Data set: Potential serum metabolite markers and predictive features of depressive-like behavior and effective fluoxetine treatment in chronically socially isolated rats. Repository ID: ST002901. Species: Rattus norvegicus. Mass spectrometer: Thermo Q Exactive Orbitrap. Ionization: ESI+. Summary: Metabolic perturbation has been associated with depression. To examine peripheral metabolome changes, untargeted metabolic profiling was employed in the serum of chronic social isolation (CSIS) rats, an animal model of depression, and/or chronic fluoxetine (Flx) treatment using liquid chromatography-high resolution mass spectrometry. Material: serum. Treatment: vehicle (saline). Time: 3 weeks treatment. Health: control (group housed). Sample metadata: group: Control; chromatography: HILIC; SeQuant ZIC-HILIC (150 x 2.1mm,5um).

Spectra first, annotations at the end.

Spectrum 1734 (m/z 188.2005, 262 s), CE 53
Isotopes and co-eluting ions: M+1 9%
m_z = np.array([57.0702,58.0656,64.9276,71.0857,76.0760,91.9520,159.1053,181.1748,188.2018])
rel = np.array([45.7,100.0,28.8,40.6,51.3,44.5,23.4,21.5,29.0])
label = ["C4H9+","C3H8N+","","C5H11+","C3H10NO+","","","","C11H26NO+ precursor"]
Spectrum 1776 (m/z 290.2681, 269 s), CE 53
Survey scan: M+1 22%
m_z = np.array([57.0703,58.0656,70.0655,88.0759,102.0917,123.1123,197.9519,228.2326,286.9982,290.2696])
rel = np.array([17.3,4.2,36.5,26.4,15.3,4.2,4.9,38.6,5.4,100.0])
label = ["C4H9+","C3H8N+","C4H8N+","C4H10NO+","C5H12NO+","","","C14H30NO+ (C2H6O2 lost)","","C16H36NO3+ precursor"]
Spectrum 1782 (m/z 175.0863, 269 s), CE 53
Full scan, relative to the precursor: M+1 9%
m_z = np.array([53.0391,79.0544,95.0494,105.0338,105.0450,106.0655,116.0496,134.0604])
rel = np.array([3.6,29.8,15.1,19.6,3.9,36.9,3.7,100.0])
label = ["","C6H7+ (C4H4N2O lost)","C6H7O+ (C4H4N2 lost)","C7H5O+ (C3H6N2 lost)","","C7H8N+ (C3H3NO lost)","","C8H8NO+ (C2H3N lost)"]
Spectrum 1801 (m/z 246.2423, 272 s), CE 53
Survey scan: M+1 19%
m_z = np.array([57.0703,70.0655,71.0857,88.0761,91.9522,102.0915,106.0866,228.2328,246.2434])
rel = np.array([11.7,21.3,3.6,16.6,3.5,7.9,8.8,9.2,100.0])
label = ["C4H9+","","C5H11+","","","","","C14H30NO+ (H2O lost)","C14H32NO2+ precursor"]
Spectrum 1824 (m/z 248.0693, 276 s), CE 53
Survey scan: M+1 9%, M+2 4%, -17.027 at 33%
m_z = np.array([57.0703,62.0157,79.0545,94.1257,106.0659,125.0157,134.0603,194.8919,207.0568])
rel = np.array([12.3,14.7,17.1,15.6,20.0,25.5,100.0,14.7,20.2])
label = ["C4H9+","","C6H7+","","C7H8N+","","C8H8NO+","",""]
Spectrum 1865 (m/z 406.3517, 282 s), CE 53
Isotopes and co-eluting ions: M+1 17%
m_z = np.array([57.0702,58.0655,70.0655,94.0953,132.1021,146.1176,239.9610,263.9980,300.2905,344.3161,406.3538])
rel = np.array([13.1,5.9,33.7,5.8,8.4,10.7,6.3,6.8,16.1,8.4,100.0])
label = ["C4H9+","C3H8N+","C4H8N+","","C6H14NO2+","C7H16NO2+","","","C18H38NO2+","C20H42NO3+ (C2H6O2 lost)","C22H48NO5+ precursor"]
Spectrum 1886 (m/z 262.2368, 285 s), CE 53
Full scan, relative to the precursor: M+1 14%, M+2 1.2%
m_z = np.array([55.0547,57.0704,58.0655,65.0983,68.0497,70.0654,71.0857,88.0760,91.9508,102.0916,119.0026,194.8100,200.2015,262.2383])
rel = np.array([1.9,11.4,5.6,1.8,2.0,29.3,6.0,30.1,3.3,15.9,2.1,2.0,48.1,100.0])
label = ["","C4H9+","C3H8N+","","C4H6N+","C4H8N+","C5H11+","C4H10NO+","","C5H12NO+","","","C12H26NO+ (C2H6O2 lost)","C14H32NO3+ precursor"]
Spectrum 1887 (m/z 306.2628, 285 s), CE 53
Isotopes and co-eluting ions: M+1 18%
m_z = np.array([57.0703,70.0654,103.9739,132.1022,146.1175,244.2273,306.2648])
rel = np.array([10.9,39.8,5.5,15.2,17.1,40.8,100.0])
label = ["C4H9+","C4H8N+","","C6H14NO2+","C7H16NO2+","C14H30NO2+ (C2H6O2 lost)","C16H36NO4+ precursor"]
Spectrum 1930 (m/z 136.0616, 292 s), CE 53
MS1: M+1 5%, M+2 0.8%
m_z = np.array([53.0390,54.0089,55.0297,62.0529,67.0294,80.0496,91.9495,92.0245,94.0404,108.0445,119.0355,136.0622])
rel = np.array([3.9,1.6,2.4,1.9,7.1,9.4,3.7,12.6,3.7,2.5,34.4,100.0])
label = ["","","C2H3N2+ (C3H3N3 lost)","","C3H3N2+ (C2H3N3 lost)","","","C4H2N3+ (CH4N2 lost)","C4H4N3+ (CH2N2 lost)","","C5H3N4+ (NH3 lost)","C5H6N5+ precursor"]
Spectrum 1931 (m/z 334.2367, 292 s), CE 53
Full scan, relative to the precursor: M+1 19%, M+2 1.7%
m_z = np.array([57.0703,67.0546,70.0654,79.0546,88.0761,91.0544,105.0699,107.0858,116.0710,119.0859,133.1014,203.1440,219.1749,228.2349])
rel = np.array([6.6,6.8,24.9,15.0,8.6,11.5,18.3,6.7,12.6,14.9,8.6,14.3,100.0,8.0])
label = ["C4H9+","C5H7+","C4H8N+","C6H7+","C4H10NO+","C7H7+","C8H9+","C8H11+","C5H10NO2+","C9H11+","C10H13+","C14H19O+","C15H23O+",""]
Spectrum 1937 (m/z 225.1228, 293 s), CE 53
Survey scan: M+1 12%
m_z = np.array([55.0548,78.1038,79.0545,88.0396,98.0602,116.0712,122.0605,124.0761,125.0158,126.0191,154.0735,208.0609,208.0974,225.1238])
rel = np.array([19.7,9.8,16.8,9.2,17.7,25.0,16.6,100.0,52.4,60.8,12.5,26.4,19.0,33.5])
label = ["C4H7+","","C6H7+","C3H6NO2+","C5H8NO+","C5H10NO2+","C7H8NO+","C7H10NO+","","C5H4NO3+ (C6H13N lost)","C7H10N2O2+•","","C11H14NO3+ (NH3 lost)","C11H17N2O3+ precursor"]
Spectrum 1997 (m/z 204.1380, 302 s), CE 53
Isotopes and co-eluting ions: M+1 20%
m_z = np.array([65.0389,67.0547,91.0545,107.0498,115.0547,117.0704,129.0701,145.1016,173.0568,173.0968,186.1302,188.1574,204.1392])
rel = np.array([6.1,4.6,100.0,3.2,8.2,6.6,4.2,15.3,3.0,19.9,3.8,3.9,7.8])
label = ["C5H5+","C5H7+","C7H7+","","C9H7+ (C4H11NO lost)","C9H9+ (C4H9NO lost)","C10H9+ (C3H9NO lost)","C11H13+ (C2H5NO lost)","","C12H13O+ (CH5N lost)","","","C13H18NO+ precursor"]

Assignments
1734 (188.2005): C11H26NO+; most likely C11H25NO as [M+H]+. No structure assigned. Class: Organonitrogen compounds. Confidence 0.96.
1776 (290.2681): Composition C16H36NO3+; not identified further. Confidence 1.00.
1782 (175.0863): Composition C10H11N2O+; not identified further. Confidence 0.99.
1801 (246.2423): Composition C14H32NO2+; not identified further. Confidence 1.00.
1824 (248.0693): C8H14N3O4S+ fits the precursor and fragments; [M+H]+ of C8H13N3O4S. Structure not assigned.
1865 (406.3517): Best ion formula, uncertain: C22H48NO5+.
1886 (262.2368): Composition C14H32NO3+; not identified further. Class: Organonitrogen compounds.
1887 (306.2628): C16H36NO4+; most likely C16H35NO4 as [M+H]+. No structure assigned.
Structure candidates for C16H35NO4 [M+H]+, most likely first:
  2-[2-[2-(2-hydroxyethoxy)ethyl-octylamino]ethoxy]ethanol, CCCCCCCCN(CCOCCO)CCOCCO 0.48
  not listed 0.52
1930 (136.0616): Level 4: C5H6N5+.
1931 (334.2367): C20H32NO3+; most likely C20H31NO3 as [M+H]+. No structure assigned.
Structure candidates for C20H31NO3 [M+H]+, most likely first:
  CC(C)(C)c1cc(CN2CCCC2C(=O)O)cc(C(C)(C)C)c1O (in silico) 0.19
  not listed 0.81
1937 (225.1228): Composition C11H17N2O3+; not identified further.
1997 (204.1380): Composition C13H18NO+; not identified further. Confidence 1.00.
